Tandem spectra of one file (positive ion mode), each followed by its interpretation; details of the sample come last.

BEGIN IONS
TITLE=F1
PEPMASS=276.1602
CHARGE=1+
79.0562 47
81.0708 877 C6H9+
82.0758 62
95.0865 311 C7H11+
109.1008 48 C8H13+
112.0396 214 C5H6NO2+
122.0240 238 C6H4NO2+
135.1172 45 C10H15+
137.1339 917
138.1381 137
140.0339 999 C6H6NO3+
141.0414 46
274.2747 106
END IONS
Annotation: Ion C16H22NO3+, likely [M+H]+ of C16H21NO3; structure open. (p = 0.98). tR 372 s.
Possible structures for C16H21NO3 [M+H]+ (probability): CC1(C)C2CCC1(C)C(OC(=O)c1ccc[nH]c1=O)C2 (12%) | CCCCCC=CC=CCOC(=O)c1cccnc1O (in silico) (8%) | CC1(C)C2CCC1(C)C(OC(=O)c1cccc(=O)[nH]1)C2 (3%) | not listed (77%)

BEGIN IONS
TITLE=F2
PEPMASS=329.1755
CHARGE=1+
175.0386 86 C10H7O3+
177.0560 38
193.0500 250 C10H9O4+
205.0494 999 C11H9O4+
206.0546 101
END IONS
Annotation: Ion C20H25O4+, likely [M+H]+ of C20H24O4; structure open. (p = 0.95). tR 443 s.

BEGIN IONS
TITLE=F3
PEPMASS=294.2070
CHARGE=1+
81.0341 712 C5H5O+
91.0556 80
93.0702 550 C7H9+
95.0498 95 C6H7O+
97.0647 110 C6H9O+
105.0696 126 C8H9+
107.0871 164
109.0289 182 C6H5O2+
109.1000 75
119.0507 170
123.1175 100 C9H15+
125.0588 217
133.1002 137
135.1172 999 C10H15+
137.1303 123
141.0551 291 C7H9O3+
143.0854 154 C11H11+
147.0805 120 C10H11O+
147.1179 137 C11H15+
149.0949 88
156.0930 169 C12H12+•
157.1010 111 C12H13+
161.0963 243 C11H13O+
163.1133 85
171.0805 239
184.0885 97
185.0971 582
186.1007 178
187.1129 187
199.1495 170 C15H19+ loss of C2H9NO3
203.1093 281
217.1590 684 C15H21O+ loss of C2H7NO2
218.1632 120
227.1432 272 C16H19O+ loss of CH9NO2
245.1555 370 C16H21O2+ loss of CH7NO
259.1734 136
END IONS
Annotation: Ion formula C17H28NO3+; adduct and structure open. (p = 0.99). tR 431 s.
Possible structures for C17H24O3 [M+NH4]+ (probability): C=C1CCC=C(C)C(=O)C(OC(C)=O)C2C1CC2(C)C (15%) | CC(=O)OC(C=C(C)CCC=C(C)C)Cc1ccoc1 (6%) | not listed (79%)

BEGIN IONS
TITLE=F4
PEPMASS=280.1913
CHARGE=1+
81.0348 984
81.0702 452 C6H9+
83.0498 261 C5H7O+
91.0561 150
93.0711 750 C7H9+
95.0498 210 C6H7O+
105.0696 226 C8H9+
107.0861 222 C8H11+
109.0291 387 C6H5O2+
109.1033 131
111.0452 707 C6H7O2+
119.0501 194 C8H7O+
119.0858 149 C9H11+
121.0655 159 C8H9O+
127.0393 383 C6H7O3+
131.0852 221 C10H11+
133.1011 159 C10H13+
135.1168 999 C10H15+
136.1213 128
137.1320 359 C10H17+
143.0844 125
145.1018 258 C11H13+
147.0817 125 C10H11O+
147.1187 138
156.0939 238
157.1014 122
161.0970 236 C11H13O+
171.0811 303
184.0884 204 C13H12O+•
185.0970 579 C13H13O+ loss of C3H13NO2
187.1116 385 C13H15O+ loss of C3H11NO2
189.0916 843
199.1491 200 C15H19+ loss of CH7NO3
217.1589 528 C15H21O+ loss of CH5NO2
227.1431 468 C16H19O+ loss of 2 H2O + NH3
245.1544 533 C16H21O2+ loss of H2O + NH3
END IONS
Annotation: Ion C16H26NO3+, likely [M+NH4]+ of C16H22O3; structure open. (p = 0.94). tR 361 s.

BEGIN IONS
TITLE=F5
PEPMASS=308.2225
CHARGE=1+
81.0341 532 C5H5O+
83.0499 101 C5H7O+
93.0713 413
95.0499 92 C6H7O+
105.0709 139 C8H9+
107.0862 217 C8H11+
109.0284 123 C6H5O2+
109.0639 81
111.0452 97 C6H7O2+
119.0500 129 C8H7O+
123.1175 115 C9H15+
133.0663 94
133.1024 84 C10H13+
135.1174 999 C10H15+
136.1204 100
139.0771 166
143.0853 119 C11H11+
147.0815 128 C10H11O+
147.1165 92 C11H15+
155.0715 257 C8H11O3+
156.0935 107 C12H12+•
157.1016 149 C12H13+
161.0974 155 C11H13O+
163.1115 94 C11H15O+
171.0815 162
184.0893 98
185.0968 458
187.1123 221
199.1482 115 C15H19+
217.1233 254
217.1591 677 C15H21O+ loss of C3H9NO2
218.1626 110
227.1440 366 C16H19O+ loss of C2H11NO2
245.1541 612 C16H21O2+ loss of C2H9NO
246.1586 105
273.1877 108
END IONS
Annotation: Ion C18H30NO3+, likely [M+NH4]+ of C18H26O3; structure open. (p = 0.94). tR 454 s.

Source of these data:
Source given for the study: food metagenome
MS platform: maXis
Material: dried lemon
Method: dilution 1x
Project: GFOP - subsets - Qemistree
